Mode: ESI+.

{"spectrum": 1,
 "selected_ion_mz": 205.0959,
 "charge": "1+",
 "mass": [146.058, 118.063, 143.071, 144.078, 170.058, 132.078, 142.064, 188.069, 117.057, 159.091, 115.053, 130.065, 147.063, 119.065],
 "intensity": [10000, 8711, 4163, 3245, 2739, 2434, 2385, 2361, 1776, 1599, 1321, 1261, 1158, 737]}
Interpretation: [M+H]+ of Tryptophan (C11H12N2O2); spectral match. NC(Cc1c[nH]c2ccccc12)C(=O)O. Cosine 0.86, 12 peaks. RT 45 s.
Fragment ions: 188.069 C11H10NO2+ loss of NH3 | 170.058 C11H8NO+ loss of H2O + NH3 | 159.091 C10H11N2+ tryptophan immonium | 146.058 C9H8NO+ loss of C2H5NO | 143.071 C10H9N+• | 142.064 C10H8N+ loss of CH5NO2 | 117.057 C8H7N+• | 115.053 C9H7+ loss of C2H6N2O2

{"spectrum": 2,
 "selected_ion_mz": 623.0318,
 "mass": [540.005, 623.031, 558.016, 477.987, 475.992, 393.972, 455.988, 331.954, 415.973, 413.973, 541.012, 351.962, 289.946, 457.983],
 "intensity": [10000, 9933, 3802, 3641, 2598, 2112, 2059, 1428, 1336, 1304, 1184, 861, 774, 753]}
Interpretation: No annotation. RT 78 s.

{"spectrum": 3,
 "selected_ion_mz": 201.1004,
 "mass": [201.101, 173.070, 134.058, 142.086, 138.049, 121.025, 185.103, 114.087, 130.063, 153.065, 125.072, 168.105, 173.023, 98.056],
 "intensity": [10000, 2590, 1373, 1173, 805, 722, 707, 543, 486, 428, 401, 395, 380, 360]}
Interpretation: Unknown. RT 80 s.

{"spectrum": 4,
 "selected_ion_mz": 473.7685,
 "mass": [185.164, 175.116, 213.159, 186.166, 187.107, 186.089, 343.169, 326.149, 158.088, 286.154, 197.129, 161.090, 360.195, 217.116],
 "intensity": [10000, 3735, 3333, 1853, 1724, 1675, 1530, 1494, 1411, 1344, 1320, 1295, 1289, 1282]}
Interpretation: Unassigned. RT 138 s.

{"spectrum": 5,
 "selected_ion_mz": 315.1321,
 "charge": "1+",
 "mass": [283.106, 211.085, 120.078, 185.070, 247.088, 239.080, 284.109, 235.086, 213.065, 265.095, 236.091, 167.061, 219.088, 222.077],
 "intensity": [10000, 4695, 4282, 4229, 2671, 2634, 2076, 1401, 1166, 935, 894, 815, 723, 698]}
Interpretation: Likely formula C17H18N2O4 ([M+H]+, ion C17H19N2O4+). Class: Harmala alkaloids. RT 184 s.
Fragment ions: 283.106 C16H15N2O3+ loss of CH4O | 265.095 C16H13N2O2+ loss of CH6O2 | 239.080 C14H11N2O2+ loss of C3H8O2 | 236.091 C12H14NO4+ loss of C5H5N | 235.086 C15H11N2O+ loss of C2H8O3 | 219.088 C15H11N2+ loss of C2H8O4 | 213.065 C12H9N2O2+ | 211.085 C13H11N2O+ | 185.070 C11H9N2O+
Chance of each structure for C17H18N2O4 [M+H]+: COC(CC(=O)c1nccc2c1[nH]c1ccccc12)C(O)CO (in silico) 13% | none of these 87%

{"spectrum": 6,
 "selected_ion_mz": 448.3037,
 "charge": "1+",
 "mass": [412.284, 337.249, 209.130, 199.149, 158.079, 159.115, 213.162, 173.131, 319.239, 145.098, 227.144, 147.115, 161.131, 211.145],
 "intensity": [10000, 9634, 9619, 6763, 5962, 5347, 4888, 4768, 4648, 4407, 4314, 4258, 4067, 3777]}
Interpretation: Ion formula C26H42NO5+; adduct and structure open. RT 242 s.
Fragment ions: 412.284 C26H38NO3+ loss of 2 H2O | 337.249 C24H33O+ | 319.239 C24H31+ | 213.162 C16H21+ | 211.145 C16H19+ | 209.130 C16H17+ | 173.131 C13H17+ | 161.131 C12H17+ | 159.115 C12H15+ | 158.079 C7H12NO3+ | 147.115 C11H15+

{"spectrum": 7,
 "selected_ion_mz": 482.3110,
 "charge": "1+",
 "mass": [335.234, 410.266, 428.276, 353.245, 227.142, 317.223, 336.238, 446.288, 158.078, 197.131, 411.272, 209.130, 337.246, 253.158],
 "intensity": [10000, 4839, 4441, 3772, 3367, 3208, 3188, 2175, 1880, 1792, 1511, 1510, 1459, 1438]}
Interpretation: Likely formula C26H43NO7 ([M+H]+, ion C26H44NO7+). RT 261 s.
Fragment ions: 446.288 C26H40NO5+ loss of 2 H2O | 428.276 C26H38NO4+ loss of 3 H2O | 410.266 C26H36NO3+ loss of H8O4 | 353.245 C24H33O2+ | 335.234 C24H31O+ | 317.223 C24H29+ | 227.142 C16H19O+ | 209.130 C16H17+ | 197.131 C15H17+
Chance of each structure for C26H43NO7 [M+H]+: CC(CCC(=O)NCC(=O)O)C1CCC2C3C(O)CC4C(O)C(O)CCC4(C)C3CC(O)C12C 6% | CC(CCC(=O)NCC(=O)O)C1CCC2C3C(O)C(O)C4CC(O)CCC4(C)C3CC(O)C12C (in silico) 5% | CC(CCC(=O)NCC(=O)O)C1CCC2C3C(O)CC4CC(O)CC(O)C4(C)C3CC(O)C12C (in silico) 3% | none of these 86%

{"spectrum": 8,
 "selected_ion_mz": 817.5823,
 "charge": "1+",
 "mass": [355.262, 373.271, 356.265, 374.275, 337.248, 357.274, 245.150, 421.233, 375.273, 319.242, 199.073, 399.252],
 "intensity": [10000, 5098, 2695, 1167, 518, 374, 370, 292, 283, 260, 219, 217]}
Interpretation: Ion formula C48H81O10+; adduct and structure open. RT 300 s.
Fragment ions: 373.271 C24H37O3+ | 355.262 C24H35O2+ | 337.248 C24H33O+
Chance of each structure for C24H40O5 [2M+H]+: cholic acid, CC(CCC(=O)O)C1CCC2C3C(O)CC4CC(O)CCC4(C)C3CC(O)C12C 30% | none of these 70%

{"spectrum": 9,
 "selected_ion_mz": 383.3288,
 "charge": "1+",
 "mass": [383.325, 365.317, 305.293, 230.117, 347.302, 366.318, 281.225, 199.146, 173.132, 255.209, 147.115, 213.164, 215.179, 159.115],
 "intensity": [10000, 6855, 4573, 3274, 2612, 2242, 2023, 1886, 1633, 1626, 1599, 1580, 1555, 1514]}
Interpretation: Ion formula C27H43O+; adduct and structure open. RT 321 s.
Fragment ions: 383.325 C27H43O+ (precursor) | 365.317 C27H41+ loss of H2O | 281.225 C21H29+ | 255.209 C19H27+ | 215.179 C16H23+ | 199.146 C15H19+ | 159.115 C12H15+ | 147.115 C11H15+
Chance of each structure for C27H42O [M+H]+: 7-dehydrodesmosterol, CC(C)=CCCC(C)C1CCC2C3=CC=C4CC(O)CCC4(C)C3CCC21C 25% | 5,7,22-Cholestatrien-3beta-ol, CC(C)CC=CC(C)C1CCC2C3=CC=C4CC(O)CCC4(C)C3CCC21C 6% | C=C(C)CC=CC(C)C1CCC2C3CC=C4CC(O)CCC4(C)C3CCC12C 6% | CC(C)=CCCC(C)C1CCC2C3=CC=C4CCCC(O)C4(C)C3CCC21C 5% | zymosterone, CC(C)=CCCC(C)C1CCC2C3=C(CCC21C)C1(C)CCC(=O)CC1CC3 4% | none of these 54%

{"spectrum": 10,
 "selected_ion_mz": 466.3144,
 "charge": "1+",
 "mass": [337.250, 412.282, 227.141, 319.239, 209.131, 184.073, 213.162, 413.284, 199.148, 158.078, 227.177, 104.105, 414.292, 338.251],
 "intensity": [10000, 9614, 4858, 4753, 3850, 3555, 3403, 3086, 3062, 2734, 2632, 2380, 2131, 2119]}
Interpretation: Tentative: glycocholic acid (C26H43NO6, [M+H]+), CC(CCC(=O)NCC(=O)O)C1CCC2C3C(O)CC4CC(O)CCC4(C)C3CC(O)C12C, or a close isomer. RT 342 s.
Fragment ions: 412.282 C26H38NO3+ loss of 3 H2O | 337.250 C24H33O+ | 319.239 C24H31+ | 227.177 C17H23+ | 227.141 C16H19O+ | 213.162 C16H21+ | 209.131 C16H17+ | 199.148 C15H19+

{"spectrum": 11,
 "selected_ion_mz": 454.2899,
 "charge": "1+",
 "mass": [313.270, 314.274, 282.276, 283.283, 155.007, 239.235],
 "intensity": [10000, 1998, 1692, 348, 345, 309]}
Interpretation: [M+H]+ of LPE 16:0, C21H44NO7P (rule-based lipid annotation). RT 351 s.
Fragment ions: 313.270 C19H37O3+ | 282.276 C18H36NO+

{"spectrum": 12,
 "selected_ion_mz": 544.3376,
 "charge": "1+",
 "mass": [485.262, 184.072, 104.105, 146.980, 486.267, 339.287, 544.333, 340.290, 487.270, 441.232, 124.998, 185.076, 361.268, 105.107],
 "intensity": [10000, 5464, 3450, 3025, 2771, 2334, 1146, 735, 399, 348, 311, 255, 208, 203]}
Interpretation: Likely formula C26H52NO7P ([M+Na]+, ion C26H52NNaO7P+). RT 362 s.
Fragment ions: 544.333 C26H52NNaO7P+ (precursor) | 485.262 C23H43NaO7P+ loss of C3H9N | 339.287 C21H39O3+ | 146.980 C2H5NaO4P+ | 104.105 C5H14NO+

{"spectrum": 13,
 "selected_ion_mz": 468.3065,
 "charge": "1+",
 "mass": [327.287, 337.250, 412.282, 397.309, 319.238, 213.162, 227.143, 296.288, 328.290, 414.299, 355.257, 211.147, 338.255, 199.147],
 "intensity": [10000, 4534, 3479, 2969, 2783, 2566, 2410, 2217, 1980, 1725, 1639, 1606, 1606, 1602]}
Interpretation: Ion formula C22H47NO7P+; adduct and structure open. Class: Glycerophospholipids. RT 369 s.
Fragment ions: 355.257 C17H40O5P+ | 327.287 C20H39O3+ | 319.238 C17H36O3P+ | 213.162 C16H21+ | 211.147 C16H19+ | 199.147 C15H19+

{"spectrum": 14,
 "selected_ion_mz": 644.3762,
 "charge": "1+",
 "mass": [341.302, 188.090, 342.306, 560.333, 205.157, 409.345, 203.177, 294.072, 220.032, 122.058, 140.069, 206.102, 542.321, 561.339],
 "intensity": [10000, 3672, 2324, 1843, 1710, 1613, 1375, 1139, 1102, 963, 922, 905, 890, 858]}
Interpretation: Likely formula C29H58NO12P ([M+H]+, ion C29H59NO12P+). RT 375 s.
Fragment ions: 560.333 C28H51NO8P+ loss of CH8O4 | 542.321 C28H49NO7P+ | 341.302 C21H41O3+ | 206.102 C8H16NO5+ | 205.157 C14H21O+ | 203.177 C15H23+ | 188.090 C8H14NO4+ | 140.069 C7H10NO2+ | 122.058 C7H8NO+
Chance of each structure for C29H58NO12P [M+H]+: CCCCCCCCCCCCCCCCCC(=O)OCC(O)COP(=O)(O)OCCNCC1(O)OCC(O)C(O)C1O 32% | CCCCCCCCCCCCCCCCCC(=O)OC(CO)COP(=O)(O)OCCNCC1(O)OCC(O)C(O)C1O 17% | none of these 51%

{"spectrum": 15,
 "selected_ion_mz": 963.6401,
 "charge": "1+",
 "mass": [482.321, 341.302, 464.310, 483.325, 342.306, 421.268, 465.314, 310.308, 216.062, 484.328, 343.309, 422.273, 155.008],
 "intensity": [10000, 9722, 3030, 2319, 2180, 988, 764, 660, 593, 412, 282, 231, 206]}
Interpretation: Ion formula C46H97N2O14P2+; adduct and structure open. Class: Glycerophospholipids. RT 383 s.
Fragment ions: 341.302 C21H41O3+ | 310.308 C20H40NO+ | 216.062 C5H15NO6P+

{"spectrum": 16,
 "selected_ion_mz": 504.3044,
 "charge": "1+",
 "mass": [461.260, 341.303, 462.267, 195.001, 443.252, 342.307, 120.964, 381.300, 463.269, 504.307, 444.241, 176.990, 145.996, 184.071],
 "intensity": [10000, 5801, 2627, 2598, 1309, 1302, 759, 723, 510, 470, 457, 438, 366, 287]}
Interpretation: C23H48NO7P, [M+Na]+: LPE 18:0 or an isomer (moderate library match). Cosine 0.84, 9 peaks. RT 383 s.
Fragment ions: 504.307 C23H48NNaO7P+ (precursor) | 461.260 C21H43NaO7P+ loss of C2H5N | 443.252 C21H41NaO6P+ loss of C2H7NO | 341.303 C21H41O3+ | 195.001 C3H9NaO6P+ | 176.990 C3H7NaO5P+ | 145.996 C2H6NNaO3P+

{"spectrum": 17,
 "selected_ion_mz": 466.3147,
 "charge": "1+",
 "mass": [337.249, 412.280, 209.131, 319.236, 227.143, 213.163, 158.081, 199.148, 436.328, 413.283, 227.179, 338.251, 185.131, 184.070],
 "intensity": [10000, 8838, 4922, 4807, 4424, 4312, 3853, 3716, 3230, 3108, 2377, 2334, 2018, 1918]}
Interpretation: Formula C26H43NO6, ion [M+H]+. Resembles glycocholic acid (CC(CCC(=O)NCC(=O)O)C1CCC2C3C(O)CC4CC(O)CCC4(C)C3CC(O)C12C) but not peak for peak; possibly an isomer. Alternative with the same formula: glycohyocholic acid (CC(CCC(=O)NCC(=O)O)C1CCC2C3C(O)C(O)C4CC(O)CCC4(C)C3CCC12C). RT 411 s.
Fragment ions: 412.280 C26H38NO3+ loss of 3 H2O | 337.249 C24H33O+ | 227.179 C17H23+ | 213.163 C16H21+ | 209.131 C16H17+ | 199.148 C15H19+ | 185.131 C14H17+

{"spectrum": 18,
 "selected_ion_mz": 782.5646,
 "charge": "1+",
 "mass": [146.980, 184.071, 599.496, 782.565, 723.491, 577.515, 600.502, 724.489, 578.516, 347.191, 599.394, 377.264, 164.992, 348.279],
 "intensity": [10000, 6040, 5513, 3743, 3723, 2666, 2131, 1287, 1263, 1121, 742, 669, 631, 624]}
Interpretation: Lipid PC 34:1 (C42H82NO8P, [M+Na]+); chains and positions are not fixed. RT 417 s.
Fragment ions: 782.565 C42H82NNaO8P+ (precursor) | 723.491 C39H73NaO8P+ loss of C3H9N | 146.980 C2H5NaO4P+

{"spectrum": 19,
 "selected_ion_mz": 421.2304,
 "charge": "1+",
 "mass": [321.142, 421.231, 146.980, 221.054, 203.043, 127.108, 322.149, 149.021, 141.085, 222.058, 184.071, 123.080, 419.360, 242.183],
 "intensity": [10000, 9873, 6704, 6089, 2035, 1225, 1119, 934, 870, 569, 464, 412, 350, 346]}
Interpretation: Likely formula C18H39O7P ([M+Na]+, ion C18H39NaO7P+). RT 440 s.
Fragment ions: 421.231 C18H39NaO7P+ (precursor) | 321.142 C12H27NaO6P+ | 203.043 C6H13NaO4P+ | 146.980 C2H5NaO4P+ | 123.080 C8H11O+
Chance of each structure for C18H39O7P [M+Na]+: Tri(butoxyethyl)phosphate, CCCCOCCOP(=O)(OCCOCCCC)OCCOCCCC 17% | none of these 83%

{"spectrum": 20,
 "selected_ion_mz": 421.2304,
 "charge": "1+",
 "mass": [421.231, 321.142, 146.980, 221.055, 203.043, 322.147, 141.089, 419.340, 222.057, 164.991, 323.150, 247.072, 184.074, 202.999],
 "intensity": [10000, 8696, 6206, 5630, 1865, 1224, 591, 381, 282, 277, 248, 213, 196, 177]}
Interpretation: Likely formula C18H39O7P ([M+Na]+, ion C18H39NaO7P+). Class: Organic phosphoric acids and derivatives. RT 465 s.
Fragment ions: 421.231 C18H39NaO7P+ (precursor) | 321.142 C12H27NaO6P+ | 203.043 C6H13NaO4P+ | 146.980 C2H5NaO4P+ | 141.089 C8H13O2+
Chance of each structure for C18H39O7P [M+Na]+: Tri(butoxyethyl)phosphate, CCCCOCCOP(=O)(OCCOCCCC)OCCOCCCC 17% | none of these 83%

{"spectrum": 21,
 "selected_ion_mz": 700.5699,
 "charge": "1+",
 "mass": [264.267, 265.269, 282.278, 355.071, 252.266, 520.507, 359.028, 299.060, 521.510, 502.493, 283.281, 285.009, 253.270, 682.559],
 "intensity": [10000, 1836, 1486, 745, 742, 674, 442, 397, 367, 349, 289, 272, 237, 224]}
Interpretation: hexosylceramide; HexCer 18:1;O2/16:0; C40H77NO8; [M+H]+. Double-bond positions are not determined. RT 521 s.
Fragment ions: 520.507 C34H66NO2+ | 282.278 C18H36NO+ | 264.267 C18H34N+ | 252.266 C17H34N+

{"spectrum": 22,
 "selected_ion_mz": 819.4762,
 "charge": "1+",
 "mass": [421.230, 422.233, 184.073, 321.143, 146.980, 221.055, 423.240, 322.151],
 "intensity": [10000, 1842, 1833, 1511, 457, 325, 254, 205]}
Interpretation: Ion formula C36H78NaO14P2+; adduct and structure open. RT 536 s.

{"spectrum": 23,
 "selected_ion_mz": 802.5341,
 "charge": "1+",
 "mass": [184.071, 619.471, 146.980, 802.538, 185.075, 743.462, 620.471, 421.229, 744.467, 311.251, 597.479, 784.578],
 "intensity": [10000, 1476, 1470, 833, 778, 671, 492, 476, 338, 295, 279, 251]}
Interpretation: Ion formula C44H78NNaO8P+; adduct and structure open. RT 546 s.
Fragment ions: 146.980 C2H5NaO4P+

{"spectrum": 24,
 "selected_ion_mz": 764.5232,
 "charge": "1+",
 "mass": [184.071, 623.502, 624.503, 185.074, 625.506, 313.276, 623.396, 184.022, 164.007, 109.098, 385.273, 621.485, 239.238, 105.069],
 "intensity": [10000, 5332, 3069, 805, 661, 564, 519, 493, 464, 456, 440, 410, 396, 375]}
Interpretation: Ion formula C43H75NO8P+; adduct and structure open. RT 547 s.
Fragment ions: 623.502 C37H70NO4P+• | 621.485 C41H65O4+ | 184.071 C5H15NO4P+ | 184.022 C7H6NO5+

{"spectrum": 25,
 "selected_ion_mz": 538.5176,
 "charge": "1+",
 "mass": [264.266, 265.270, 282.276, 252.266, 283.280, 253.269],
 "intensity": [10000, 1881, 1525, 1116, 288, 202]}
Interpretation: Cer 18:1;O2/16:0, C34H67NO3, [M+H]+; ceramide by its class-specific fragments. RT 565 s.
Fragment ions: 282.276 C18H36NO+ | 264.266 C18H34N+ | 252.266 C17H34N+

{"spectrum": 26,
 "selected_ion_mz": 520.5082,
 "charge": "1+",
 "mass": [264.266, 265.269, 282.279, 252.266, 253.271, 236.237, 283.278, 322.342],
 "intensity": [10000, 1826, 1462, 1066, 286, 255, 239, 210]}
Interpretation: Level 3: Cer 18:1;O2/16:0 | C34H67NO3 | [M+H-H2O]+. Double-bond positions are not determined. RT 566 s.
Fragment ions: 264.266 C18H34N+ | 252.266 C17H34N+

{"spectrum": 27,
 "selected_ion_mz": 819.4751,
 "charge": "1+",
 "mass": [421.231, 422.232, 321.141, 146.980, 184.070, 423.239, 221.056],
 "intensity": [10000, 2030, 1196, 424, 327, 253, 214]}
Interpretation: Ion formula C36H78NaO14P2+; adduct and structure open. RT 568 s.
Fragment ions: 321.141 C12H27NaO6P+

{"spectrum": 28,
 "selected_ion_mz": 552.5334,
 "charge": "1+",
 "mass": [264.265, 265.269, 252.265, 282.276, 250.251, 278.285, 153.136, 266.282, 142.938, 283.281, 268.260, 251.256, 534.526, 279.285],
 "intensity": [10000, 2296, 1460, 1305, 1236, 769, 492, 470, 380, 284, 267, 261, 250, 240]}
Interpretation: [M+H]+ of Cer 18:1;O2/17:0, C35H69NO3 (rule-based lipid annotation). RT 581 s.
Fragment ions: 282.276 C18H36NO+ | 266.282 C18H36N+ | 264.265 C18H34N+ | 252.265 C17H34N+ | 250.251 C17H32N+

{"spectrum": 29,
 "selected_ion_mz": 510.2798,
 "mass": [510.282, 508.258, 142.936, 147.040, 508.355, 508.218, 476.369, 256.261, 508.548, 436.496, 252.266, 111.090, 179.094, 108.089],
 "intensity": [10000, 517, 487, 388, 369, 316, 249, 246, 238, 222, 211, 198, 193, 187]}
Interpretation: No confident match or formula. RT 585 s.

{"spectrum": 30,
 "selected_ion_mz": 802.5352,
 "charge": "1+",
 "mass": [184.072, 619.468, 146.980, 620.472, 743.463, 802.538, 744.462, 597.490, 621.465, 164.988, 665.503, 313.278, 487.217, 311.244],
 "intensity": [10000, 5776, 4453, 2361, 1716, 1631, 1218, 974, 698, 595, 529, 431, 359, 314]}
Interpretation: Ion formula C44H78NNaO8P+; adduct and structure open. Class: Glycerophospholipids. RT 591 s.
Fragment ions: 744.462 C41H70NaO8P+• | 597.490 C34H71NaO4P+ | 146.980 C2H5NaO4P+

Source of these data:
Source given for the study: animalia
Instrument: maXis
Preparation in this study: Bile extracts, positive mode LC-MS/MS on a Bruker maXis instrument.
Material: bile
Method: positive mode LC-MS/MS, maXis
Project: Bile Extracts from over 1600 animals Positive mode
Tags: Bile Acids, Animals, Bile Salts
